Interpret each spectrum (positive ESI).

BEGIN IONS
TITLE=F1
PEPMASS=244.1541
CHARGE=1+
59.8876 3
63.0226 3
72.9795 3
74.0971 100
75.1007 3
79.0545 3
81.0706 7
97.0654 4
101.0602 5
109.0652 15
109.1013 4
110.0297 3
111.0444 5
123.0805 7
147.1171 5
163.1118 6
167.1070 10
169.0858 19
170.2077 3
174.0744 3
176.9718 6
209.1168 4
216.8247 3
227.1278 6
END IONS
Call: Ion formula C12H22NO4+; adduct and structure open. Estimated probability 1.00. Retention 162 s.
Fragment ions: 227.1278: C12H19O4+ (NH3 lost) | 169.0858: C9H13O3+ (C3H9NO lost) | 167.1070: C10H15O2+ (C2H7NO2 lost) | 163.1118: C11H15O+ (CH7NO3 lost) | 147.1171: C11H15+ (CH7NO4 lost) | 123.0805: C8H11O+ (C4H11NO3 lost) | 111.0444: C6H7O2+ (C6H15NO2 lost) | 109.1013: C8H13+ (C4H9NO4 lost) | 109.0652: C7H9O+ (C5H13NO3 lost) | 101.0602: C5H9O2+ (C7H13NO2 lost) | 97.0654: C6H9O+ (C6H13NO3 lost) | 81.0706: C6H9+ (C6H13NO4 lost)

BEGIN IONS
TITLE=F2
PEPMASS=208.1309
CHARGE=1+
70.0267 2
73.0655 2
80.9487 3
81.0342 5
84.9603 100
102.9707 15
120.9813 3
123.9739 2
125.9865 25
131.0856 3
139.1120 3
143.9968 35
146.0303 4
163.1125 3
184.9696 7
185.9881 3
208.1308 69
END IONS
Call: No confident match or formula. Retention 179 s.

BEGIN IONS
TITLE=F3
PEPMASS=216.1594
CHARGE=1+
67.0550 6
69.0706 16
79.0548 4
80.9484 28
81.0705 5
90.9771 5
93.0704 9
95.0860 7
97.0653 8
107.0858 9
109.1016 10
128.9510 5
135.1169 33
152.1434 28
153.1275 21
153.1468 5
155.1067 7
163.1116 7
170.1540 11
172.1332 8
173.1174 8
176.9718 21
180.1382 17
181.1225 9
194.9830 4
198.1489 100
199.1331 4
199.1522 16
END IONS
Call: Likely formula C11H21NO3 ([M+H]+, ion C11H22NO3+). Estimated probability 0.88. Retention 192 s.
Fragment ions: 199.1331: C11H19O3+ (NH3 lost) | 198.1489: C11H20NO2+ (H2O lost) | 181.1225: C11H17O2+ (H2O + NH3 lost) | 180.1382: C11H18NO+ (2 H2O lost) | 173.1174: C9H17O3+ (C2H5N lost) | 172.1332: C9H18NO2+ (C2H4O lost) | 170.1540: C10H20NO+ (CH2O2 lost) | 163.1116: C11H15O+ (2 H2O + NH3 lost) | 155.1067: C9H15O2+ (C2H7NO lost) | 153.1275: C10H17O+ (CH5NO2 lost) | 152.1434: C10H18N+ (CH2O2 + H2O lost) | 135.1169: C10H15+ (CH7NO3 lost) | 109.1016: C8H13+ (C3H9NO3 lost) | 107.0858: C8H11+ (C3H11NO3 lost) | 97.0653: C6H9O+ (C5H13NO2 lost) | 95.0860: C7H11+ (C4H11NO3 lost) | 93.0704: C7H9+ (C4H13NO3 lost) | 81.0705: C6H9+ (C5H13NO3 lost) | 79.0548: C6H7+ (C5H15NO3 lost) | 69.0706: C5H9+ (C6H13NO3 lost) | 67.0550: C5H7+ (C6H15NO3 lost)
Structure candidates for C11H21NO3 [M+H]+, most likely first: 0.17 11-amino-11-oxoundecanoic acid, NC(=O)CCCCCCCCCC(=O)O (in silico) | 0.83 something else

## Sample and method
Instrument: Q Exactive
Study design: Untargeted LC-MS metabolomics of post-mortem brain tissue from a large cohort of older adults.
Run type: blank
Dataset: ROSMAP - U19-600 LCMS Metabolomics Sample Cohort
Tags: brain
